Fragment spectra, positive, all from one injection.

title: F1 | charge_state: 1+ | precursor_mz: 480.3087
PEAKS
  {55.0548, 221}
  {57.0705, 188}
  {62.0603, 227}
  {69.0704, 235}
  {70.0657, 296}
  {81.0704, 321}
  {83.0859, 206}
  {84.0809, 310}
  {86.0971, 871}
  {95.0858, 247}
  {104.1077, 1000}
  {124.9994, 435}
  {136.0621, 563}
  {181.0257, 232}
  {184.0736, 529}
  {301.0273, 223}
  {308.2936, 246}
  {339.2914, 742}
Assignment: The ion is C23H47NO7P+. Class: Glycerophospholipids.
Peaks:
55.0548 = C4H7+
57.0705 = C4H9+
62.0603 = C2H8NO+
69.0704 = C5H9+
70.0657 = C4H8N+
81.0704 = C6H9+
83.0859 = C6H11+
84.0809 = C5H10N+
86.0971 = C5H12N+
95.0858 = C7H11+
104.1077 = C5H14NO+
124.9994 = C2H6O4P+
184.0736 = C5H15NO4P+
339.2914 = C21H39O3+

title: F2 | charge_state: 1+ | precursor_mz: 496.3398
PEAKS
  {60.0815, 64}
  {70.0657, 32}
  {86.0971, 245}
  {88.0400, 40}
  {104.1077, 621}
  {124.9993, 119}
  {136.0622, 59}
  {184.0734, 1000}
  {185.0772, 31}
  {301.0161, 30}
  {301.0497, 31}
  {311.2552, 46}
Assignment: Fragments are those of a lysophosphatidylcholine. Mass fits LPC 16:0, C24H50NO7P, as [M+H]+. Branching and the place of the chain on the backbone are not determined.
Peaks:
60.0815 = C3H10N+
86.0971 = C5H12N+
88.0400 = C3H6NO2+
104.1077 = C5H14NO+
184.0734 = C5H15NO4P+

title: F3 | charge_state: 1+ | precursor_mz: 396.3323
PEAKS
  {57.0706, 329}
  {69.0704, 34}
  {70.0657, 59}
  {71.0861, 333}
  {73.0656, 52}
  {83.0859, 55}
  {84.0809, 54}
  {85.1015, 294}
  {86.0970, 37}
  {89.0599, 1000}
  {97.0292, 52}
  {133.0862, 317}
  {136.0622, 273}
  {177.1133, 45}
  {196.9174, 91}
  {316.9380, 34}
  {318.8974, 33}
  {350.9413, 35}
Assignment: Ion C20H46NO6+, likely [M+NH4]+ of C20H42O6; structure open. Class: Organooxygen compounds.
Peaks:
57.0706 = C4H9+
71.0861 = C5H11+
73.0656 = C4H9O+
83.0859 = C6H11+
85.1015 = C6H13+
89.0599 = C4H9O2+
97.0292 = C5H5O2+
133.0862 = C6H13O3+
177.1133 = C8H17O4+
Possible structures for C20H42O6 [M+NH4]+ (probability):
2-[2-[2-[2-(2-decoxyethoxy)ethoxy]ethoxy]ethoxy]ethanol, CCCCCCCCCCOCCOCCOCCOCCOCCO: 0.52
CCCCC(C)CCCCOCCOCCOCCOCCOCCO: 0.06
CCCCCCC(C)CCOCCOCCOCCOCCOCCO: 0.05
CC(C)CCCCCCCOCCOCCOCCOCCOCCO: 0.04
CCCCCC(C)CCCOCCOCCOCCOCCOCCO: 0.04
not listed: 0.29

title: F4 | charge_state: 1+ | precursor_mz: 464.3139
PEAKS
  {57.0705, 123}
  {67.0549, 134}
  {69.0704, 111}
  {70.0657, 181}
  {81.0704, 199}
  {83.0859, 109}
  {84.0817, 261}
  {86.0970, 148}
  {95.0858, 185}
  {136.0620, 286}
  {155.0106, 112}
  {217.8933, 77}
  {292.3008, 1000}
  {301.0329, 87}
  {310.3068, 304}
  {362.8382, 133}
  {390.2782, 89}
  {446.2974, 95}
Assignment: [M+H]+ of LPE O-18:2, C23H46NO6P.
Peaks:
57.0705 = C4H9+
67.0549 = C5H7+
69.0704 = C5H9+
70.0657 = C4H8N+
81.0704 = C6H9+
83.0859 = C6H11+
84.0817 = C5H10N+
86.0970 = C5H12N+
95.0858 = C7H11+
155.0106 = C3H8O5P+
292.3008 = C20H38N+
390.2782 = C20H41NO4P+

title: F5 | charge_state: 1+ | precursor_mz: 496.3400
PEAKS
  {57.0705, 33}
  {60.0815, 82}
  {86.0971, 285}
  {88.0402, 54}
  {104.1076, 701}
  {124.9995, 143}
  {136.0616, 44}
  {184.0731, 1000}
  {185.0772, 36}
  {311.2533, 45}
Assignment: [M+H]+ of LPC 16:0, C24H50NO7P (rule-based lipid annotation).
Peaks:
60.0815 = C3H10N+
86.0971 = C5H12N+
88.0402 = C3H6NO2+
104.1076 = C5H14NO+
124.9995 = C2H6O4P+
136.0616 = C4H10NO4+
184.0731 = C9H12O4+•

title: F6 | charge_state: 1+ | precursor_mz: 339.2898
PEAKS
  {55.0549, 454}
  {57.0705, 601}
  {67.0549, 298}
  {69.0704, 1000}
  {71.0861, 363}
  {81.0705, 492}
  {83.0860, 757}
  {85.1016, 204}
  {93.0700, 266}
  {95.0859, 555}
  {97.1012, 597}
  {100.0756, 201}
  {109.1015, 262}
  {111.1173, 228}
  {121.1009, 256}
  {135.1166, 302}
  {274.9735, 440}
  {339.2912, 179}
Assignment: The ion is C21H39O3+. Class: Glycerolipids. May be an in-source fragment.
Peaks:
55.0549 = C4H7+
57.0705 = C4H9+
67.0549 = C5H7+
69.0704 = C5H9+
71.0861 = C5H11+
81.0705 = C6H9+
83.0860 = C6H11+
85.1016 = C6H13+
93.0700 = C7H9+
95.0859 = C7H11+
97.1012 = C7H13+
109.1015 = C8H13+
111.1173 = C8H15+
121.1009 = C9H13+
135.1166 = C10H15+
339.2912 = C21H39O3+ (precursor)

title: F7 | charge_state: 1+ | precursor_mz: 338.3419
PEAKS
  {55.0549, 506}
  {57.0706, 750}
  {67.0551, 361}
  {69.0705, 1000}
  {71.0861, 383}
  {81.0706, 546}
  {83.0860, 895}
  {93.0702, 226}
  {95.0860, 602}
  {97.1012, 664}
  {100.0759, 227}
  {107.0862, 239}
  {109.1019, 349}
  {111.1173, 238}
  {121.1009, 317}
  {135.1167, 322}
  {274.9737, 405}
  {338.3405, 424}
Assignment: C22H43NO, seen as [M+H]+: FA 22:1 amide. Double-bond position and branching are not determined. Belongs to fatty acid amide.
Peaks:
55.0549 = C4H7+
57.0706 = C4H9+
67.0551 = C5H7+
69.0705 = C5H9+
71.0861 = C5H11+
81.0706 = C6H9+
83.0860 = C6H11+
93.0702 = C7H9+
95.0860 = C7H11+
97.1012 = C7H13+
100.0759 = C5H10NO+
107.0862 = C8H11+
109.1019 = C8H13+
111.1173 = C8H15+
121.1009 = C9H13+
135.1167 = C10H15+
338.3405 = C22H44NO+ (precursor)

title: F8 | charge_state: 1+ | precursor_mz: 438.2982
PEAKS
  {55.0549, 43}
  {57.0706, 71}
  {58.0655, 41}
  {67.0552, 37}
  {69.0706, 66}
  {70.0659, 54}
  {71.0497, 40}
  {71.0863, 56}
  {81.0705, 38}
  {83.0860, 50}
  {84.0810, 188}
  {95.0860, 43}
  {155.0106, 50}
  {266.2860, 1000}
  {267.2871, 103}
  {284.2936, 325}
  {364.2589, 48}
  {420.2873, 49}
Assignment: Ion C21H45NO6P+, likely [M+H]+ of C21H44NO6P; structure open. Class: Glycerophospholipids.
Peaks:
55.0549 = C4H7+
57.0706 = C4H9+
58.0655 = C3H8N+
69.0706 = C5H9+
70.0659 = C4H8N+
71.0863 = C5H11+
83.0860 = C6H11+
84.0810 = C5H10N+
95.0860 = C7H11+
155.0106 = C3H8O5P+
266.2860 = C18H36N+
Possible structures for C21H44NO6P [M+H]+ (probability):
CCCCCCCCCCCCCCC=CNCCOP(=O)(O)OCC(O)CO (in silico): 0.06
CCCCCCCCCCCCCCC=COCC(CO)OP(=O)(O)OCCN: 0.05
not listed: 0.89

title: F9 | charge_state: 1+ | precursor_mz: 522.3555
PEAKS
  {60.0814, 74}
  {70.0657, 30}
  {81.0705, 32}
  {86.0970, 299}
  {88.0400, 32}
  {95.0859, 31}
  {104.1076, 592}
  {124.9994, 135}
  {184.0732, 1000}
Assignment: [M+H]+ of LPC 18:1, C26H52NO7P (rule-based lipid annotation).
Peaks:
60.0814 = C3H10N+
86.0970 = C5H12N+
104.1076 = C5H14NO+
124.9994 = C2H6O4P+
184.0732 = C5H15NO4P+

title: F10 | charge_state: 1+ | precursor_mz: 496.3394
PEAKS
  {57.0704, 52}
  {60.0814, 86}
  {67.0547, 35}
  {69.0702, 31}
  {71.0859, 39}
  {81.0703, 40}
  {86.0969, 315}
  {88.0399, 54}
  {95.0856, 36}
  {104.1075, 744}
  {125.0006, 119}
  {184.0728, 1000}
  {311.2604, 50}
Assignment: [M+H]+ of LPC 16:0, C24H50NO7P (rule-based lipid annotation). The spectrum gives chain length, not branching or attachment site.
Peaks:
57.0704 = C4H9+
60.0814 = C3H10N+
86.0969 = C5H12N+
88.0399 = C3H6NO2+
104.1075 = C5H14NO+
125.0006 = C2H6O4P+
184.0728 = C9H12O4+•
311.2604 = C19H35O3+

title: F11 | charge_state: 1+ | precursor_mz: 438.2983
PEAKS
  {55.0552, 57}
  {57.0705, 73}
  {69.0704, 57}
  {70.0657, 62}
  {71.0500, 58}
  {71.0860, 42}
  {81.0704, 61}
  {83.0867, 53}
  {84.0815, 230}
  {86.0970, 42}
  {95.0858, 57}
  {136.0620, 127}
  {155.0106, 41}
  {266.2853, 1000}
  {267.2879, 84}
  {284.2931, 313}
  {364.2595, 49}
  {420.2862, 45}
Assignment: Ion C21H45NO6P+, likely [M+H]+ of C21H44NO6P; structure open. Class: Glycerophospholipids.
Peaks:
55.0552 = C4H7+
57.0705 = C4H9+
69.0704 = C5H9+
70.0657 = C4H8N+
71.0500 = C4H7O+
71.0860 = C5H11+
81.0704 = C6H9+
83.0867 = C6H11+
84.0815 = C5H10N+
86.0970 = C5H12N+
95.0858 = C7H11+
155.0106 = C3H8O5P+
266.2853 = C18H36N+
Possible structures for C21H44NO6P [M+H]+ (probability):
CCCCCCCCCCCCCCC=CNCCOP(=O)(O)OCC(O)CO (in silico): 0.06
CCCCCCCCCCCCCCC=COCC(CO)OP(=O)(O)OCCN: 0.05
not listed: 0.89

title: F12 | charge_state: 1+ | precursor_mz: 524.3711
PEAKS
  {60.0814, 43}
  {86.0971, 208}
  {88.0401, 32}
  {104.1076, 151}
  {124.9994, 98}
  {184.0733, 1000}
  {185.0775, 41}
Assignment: [M+H]+ of LPC 18:0, C26H54NO7P (rule-based lipid annotation). The spectrum gives chain length, not branching or attachment site.
Peaks:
60.0814 = C3H10N+
86.0971 = C5H12N+
104.1076 = C5H14NO+
124.9994 = C2H6O4P+
184.0733 = C5H15NO4P+

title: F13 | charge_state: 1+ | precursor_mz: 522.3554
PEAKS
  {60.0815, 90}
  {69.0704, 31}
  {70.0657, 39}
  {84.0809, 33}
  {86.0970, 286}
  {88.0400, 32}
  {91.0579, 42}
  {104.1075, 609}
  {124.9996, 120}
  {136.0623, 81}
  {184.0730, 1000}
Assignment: LPC 18:1, C26H52NO7P, [M+H]+; lysophosphatidylcholine by its class-specific fragments. Double-bond position and branching are not determined.
Peaks:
60.0815 = C3H10N+
86.0970 = C5H12N+
104.1075 = C5H14NO+
124.9996 = C2H6O4P+
184.0730 = C9H12O4+•

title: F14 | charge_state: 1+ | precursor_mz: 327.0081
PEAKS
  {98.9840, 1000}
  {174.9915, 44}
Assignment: The ion is C9H19Cl3O4P+. Class: Organic phosphoric acids and derivatives.
Possible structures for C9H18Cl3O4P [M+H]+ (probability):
Tris(2-chloropropyl) phosphate, CC(Cl)COP(=O)(OCC(C)Cl)OCC(C)Cl: 0.47
Tris(1-chloro-2-propyl)phosphate, CC(CCl)OP(=O)(OC(C)CCl)OC(C)CCl: 0.19
Tris(3-chloropropyl) phosphate, O=P(OCCCCl)(OCCCCl)OCCCCl: 0.06
bis(1-chloropropan-2-yl) 2-chloropropyl phosphate, CC(Cl)COP(=O)(OC(C)CCl)OC(C)CCl: 0.04
not listed: 0.24

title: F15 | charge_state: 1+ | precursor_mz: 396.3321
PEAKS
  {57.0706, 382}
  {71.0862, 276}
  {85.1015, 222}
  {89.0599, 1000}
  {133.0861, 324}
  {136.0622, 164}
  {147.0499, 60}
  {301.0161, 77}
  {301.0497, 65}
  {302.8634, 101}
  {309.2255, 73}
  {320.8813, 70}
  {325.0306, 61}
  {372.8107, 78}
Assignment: Ion C20H46NO6+, likely [M+NH4]+ of C20H42O6; structure open. Class: Organooxygen compounds.
Peaks:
57.0706 = C4H9+
71.0862 = C5H11+
85.1015 = C6H13+
89.0599 = C4H9O2+
133.0861 = C6H13O3+
Possible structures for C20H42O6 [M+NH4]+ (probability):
2-[2-[2-[2-(2-decoxyethoxy)ethoxy]ethoxy]ethoxy]ethanol, CCCCCCCCCCOCCOCCOCCOCCOCCO: 0.49
CCCCCCC(C)CCOCCOCCOCCOCCOCCO: 0.04
CCCCC(C)CCCCOCCOCCOCCOCCOCCO: 0.03
not listed: 0.44

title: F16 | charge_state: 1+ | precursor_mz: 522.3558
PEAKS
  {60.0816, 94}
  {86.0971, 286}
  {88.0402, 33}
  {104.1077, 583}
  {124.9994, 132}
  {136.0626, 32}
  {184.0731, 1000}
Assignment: [M+H]+ of LPC 18:1, C26H52NO7P (rule-based lipid annotation).
Peaks:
60.0816 = C3H10N+
86.0971 = C5H12N+
104.1077 = C5H14NO+
124.9994 = C2H6O4P+
184.0731 = C5H15NO4P+

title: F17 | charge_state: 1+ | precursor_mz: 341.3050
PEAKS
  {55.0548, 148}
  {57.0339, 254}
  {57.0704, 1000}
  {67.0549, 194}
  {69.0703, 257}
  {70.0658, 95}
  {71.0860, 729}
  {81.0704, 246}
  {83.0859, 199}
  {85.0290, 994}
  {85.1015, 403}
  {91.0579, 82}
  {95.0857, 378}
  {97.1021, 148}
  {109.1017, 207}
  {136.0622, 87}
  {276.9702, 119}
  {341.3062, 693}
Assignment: The ion is C21H41O3+. Class: Glycerolipids.
Peaks:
55.0548 = C4H7+
57.0339 = C3H5O+
57.0704 = C4H9+
67.0549 = C5H7+
69.0703 = C5H9+
71.0860 = C5H11+
81.0704 = C6H9+
83.0859 = C6H11+
85.0290 = C4H5O2+
85.1015 = C6H13+
95.0857 = C7H11+
97.1021 = C7H13+
109.1017 = C8H13+
341.3062 = C21H41O3+ (precursor)

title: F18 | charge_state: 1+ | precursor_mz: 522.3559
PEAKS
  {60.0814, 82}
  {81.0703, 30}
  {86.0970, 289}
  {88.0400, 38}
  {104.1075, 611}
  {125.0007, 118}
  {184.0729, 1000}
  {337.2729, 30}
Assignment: LPC 18:1, C26H52NO7P, [M+H]+; lysophosphatidylcholine by its class-specific fragments.
Peaks:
60.0814 = C3H10N+
86.0970 = C5H12N+
104.1075 = C5H14NO+
125.0007 = C2H6O4P+
184.0729 = C9H12O4+•

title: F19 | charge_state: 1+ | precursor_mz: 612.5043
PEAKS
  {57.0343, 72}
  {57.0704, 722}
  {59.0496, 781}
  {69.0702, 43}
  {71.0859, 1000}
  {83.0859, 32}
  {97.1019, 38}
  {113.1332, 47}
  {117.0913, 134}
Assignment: Ion C32H70NO9+, likely [M+NH4]+ of C32H66O9; structure open. Class: Organooxygen compounds.
Peaks:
57.0343 = C3H5O+
57.0704 = C4H9+
59.0496 = C3H7O+
69.0702 = C5H9+
71.0859 = C5H11+
113.1332 = C8H17+
117.0913 = C6H13O2+
Possible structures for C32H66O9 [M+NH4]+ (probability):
CCCCCCCCOCC(C)OCC(C)OCC(C)OCC(C)OCC(C)OCC(C)OCC(C)OCC(C)O (in silico): 0.11
CCCCC(CC)COCC(C)OCC(C)OCC(C)OCC(C)OCC(C)OCC(C)OCC(C)OCC(C)O (in silico): 0.05
not listed: 0.84

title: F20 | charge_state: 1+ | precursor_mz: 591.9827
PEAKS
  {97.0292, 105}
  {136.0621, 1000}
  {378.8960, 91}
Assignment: The ion is best explained as C21H10BrF3N7O6+.
Peaks:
136.0621 = C5H6N5+

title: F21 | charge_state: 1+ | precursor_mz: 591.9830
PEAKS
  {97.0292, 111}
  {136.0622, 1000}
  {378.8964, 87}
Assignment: Formula only (level 4): ion C16H11FN7O13S2+; adduct uncertain.
Peaks:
136.0622 = C5H6N5+

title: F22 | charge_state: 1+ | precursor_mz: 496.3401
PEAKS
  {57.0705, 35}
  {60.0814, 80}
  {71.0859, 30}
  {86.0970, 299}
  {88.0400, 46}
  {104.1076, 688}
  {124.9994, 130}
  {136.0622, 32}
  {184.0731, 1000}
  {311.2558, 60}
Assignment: Lipid: LPC 16:0 (C24H50NO7P, [M+H]+). Branching and the place of the chain on the backbone are not determined.
Peaks:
60.0814 = C3H10N+
86.0970 = C5H12N+
88.0400 = C3H6NO2+
104.1076 = C5H14NO+
124.9994 = C2H6O4P+
184.0731 = C5H15NO4P+

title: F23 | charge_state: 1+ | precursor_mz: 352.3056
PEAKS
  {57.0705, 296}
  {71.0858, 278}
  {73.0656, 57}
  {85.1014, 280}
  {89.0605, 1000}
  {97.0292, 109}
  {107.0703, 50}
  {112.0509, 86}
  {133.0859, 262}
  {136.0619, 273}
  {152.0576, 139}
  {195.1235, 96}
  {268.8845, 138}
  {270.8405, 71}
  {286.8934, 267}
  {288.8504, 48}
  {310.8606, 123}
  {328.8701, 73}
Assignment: The ion is C18H42NO5+. Class: Organooxygen compounds.
Peaks:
57.0705 = C4H9+
71.0858 = C5H11+
73.0656 = C4H9O+
85.1014 = C6H13+
97.0292 = C5H5O2+
107.0703 = C4H11O3+
195.1235 = C8H19O5+

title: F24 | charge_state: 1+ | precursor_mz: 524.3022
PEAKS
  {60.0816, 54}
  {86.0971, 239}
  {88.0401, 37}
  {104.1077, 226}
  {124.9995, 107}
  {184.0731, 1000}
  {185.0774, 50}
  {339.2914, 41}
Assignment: Ion C26H40F2N5O4+; neutral C26H39F2N5O4, RDBE 9; structure open.
Peaks:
60.0816 = C3H10N+
86.0971 = C5H12N+
104.1077 = C5H14NO+
339.2914 = C21H39O3+

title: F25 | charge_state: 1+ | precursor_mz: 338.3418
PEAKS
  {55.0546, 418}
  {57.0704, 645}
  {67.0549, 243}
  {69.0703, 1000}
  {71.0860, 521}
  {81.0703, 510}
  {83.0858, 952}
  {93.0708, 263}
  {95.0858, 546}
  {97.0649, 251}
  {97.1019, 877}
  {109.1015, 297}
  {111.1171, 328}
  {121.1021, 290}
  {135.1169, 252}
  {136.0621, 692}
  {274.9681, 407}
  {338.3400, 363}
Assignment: Level 3: C22H43NO | [M+H]+ | FA 22:1 amide or isomer. Compound class: fatty acid amide.
Peaks:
55.0546 = C4H7+
57.0704 = C4H9+
67.0549 = C5H7+
69.0703 = C5H9+
71.0860 = C5H11+
81.0703 = C6H9+
83.0858 = C6H11+
93.0708 = C7H9+
95.0858 = C7H11+
97.0649 = C6H9O+
97.1019 = C7H13+
109.1015 = C8H13+
111.1171 = C8H15+
121.1021 = C9H13+
135.1169 = C10H15+
338.3400 = C22H44NO+ (precursor)

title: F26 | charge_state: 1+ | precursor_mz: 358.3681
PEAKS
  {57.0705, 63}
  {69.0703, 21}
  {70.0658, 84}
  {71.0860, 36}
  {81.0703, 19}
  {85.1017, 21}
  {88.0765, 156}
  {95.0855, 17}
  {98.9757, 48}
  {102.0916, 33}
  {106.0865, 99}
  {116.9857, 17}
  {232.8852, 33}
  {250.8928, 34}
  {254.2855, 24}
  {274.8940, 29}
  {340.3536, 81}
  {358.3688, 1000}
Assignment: The ion is C22H48NO2+.
Peaks:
57.0705 = C4H9+
69.0703 = C5H9+
71.0860 = C5H11+
81.0703 = C6H9+
85.1017 = C6H13+
95.0855 = C7H11+
254.2855 = C17H36N+
358.3688 = C22H48NO2+ (precursor)

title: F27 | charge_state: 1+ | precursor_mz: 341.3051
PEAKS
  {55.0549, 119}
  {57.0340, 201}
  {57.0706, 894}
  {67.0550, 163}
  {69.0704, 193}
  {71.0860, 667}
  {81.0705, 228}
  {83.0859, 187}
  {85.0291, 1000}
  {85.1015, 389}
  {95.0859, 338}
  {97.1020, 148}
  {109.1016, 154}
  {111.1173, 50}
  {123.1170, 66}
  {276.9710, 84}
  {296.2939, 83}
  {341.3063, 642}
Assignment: The ion is C21H41O3+. Class: Glycerolipids.
Peaks:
55.0549 = C4H7+
57.0340 = C3H5O+
57.0706 = C4H9+
67.0550 = C5H7+
69.0704 = C5H9+
71.0860 = C5H11+
81.0705 = C6H9+
83.0859 = C6H11+
85.0291 = C4H5O2+
85.1015 = C6H13+
95.0859 = C7H11+
97.1020 = C7H13+
109.1016 = C8H13+
111.1173 = C8H15+
123.1170 = C9H15+
341.3063 = C21H41O3+ (precursor)

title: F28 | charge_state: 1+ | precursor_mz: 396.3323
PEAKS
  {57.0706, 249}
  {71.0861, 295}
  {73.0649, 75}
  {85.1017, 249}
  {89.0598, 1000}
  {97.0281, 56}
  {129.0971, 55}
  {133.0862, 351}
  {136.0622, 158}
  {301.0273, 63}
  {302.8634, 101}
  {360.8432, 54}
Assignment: Ion C20H46NO6+, likely [M+NH4]+ of C20H42O6; structure open. Class: Organooxygen compounds.
Peaks:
57.0706 = C4H9+
71.0861 = C5H11+
73.0649 = C4H9O+
85.1017 = C6H13+
89.0598 = C4H9O2+
97.0281 = C5H5O2+
133.0862 = C6H13O3+
Possible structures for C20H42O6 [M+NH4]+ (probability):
2-[2-[2-[2-(2-decoxyethoxy)ethoxy]ethoxy]ethoxy]ethanol, CCCCCCCCCCOCCOCCOCCOCCOCCO: 0.14
CCCCCCCCC(C)OCCOCCOCCOCCOCCO: 0.13
CCCCCCC(C)CCOCCOCCOCCOCCOCCO: 0.04
CCCCCCCC(CC)OCCOCCOCCOCCOCCO: 0.03
not listed: 0.66

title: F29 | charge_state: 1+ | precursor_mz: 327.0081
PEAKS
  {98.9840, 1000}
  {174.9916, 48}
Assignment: The ion is C9H19Cl3O4P+. Class: Organic phosphoric acids and derivatives.
Possible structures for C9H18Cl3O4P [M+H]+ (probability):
Tris(2-chloropropyl) phosphate, CC(Cl)COP(=O)(OCC(C)Cl)OCC(C)Cl: 0.47
Tris(1-chloro-2-propyl)phosphate, CC(CCl)OP(=O)(OC(C)CCl)OC(C)CCl: 0.19
Tris(3-chloropropyl) phosphate, O=P(OCCCCl)(OCCCCl)OCCCCl: 0.06
bis(1-chloropropan-2-yl) 2-chloropropyl phosphate, CC(Cl)COP(=O)(OC(C)CCl)OC(C)CCl: 0.04
not listed: 0.24

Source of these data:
Study organism: Rattus norvegicus
Acquired on: Thermo Q Exactive HF-X Orbitrap
Method: positive ion mode, reversed phase HSS T3
Sample metadata: chromatography: Reversed phase; ACQUITY UPLC HSS T3 (100 x 2.1mm,1.8um); material: Rat H9C2 cell line
Study: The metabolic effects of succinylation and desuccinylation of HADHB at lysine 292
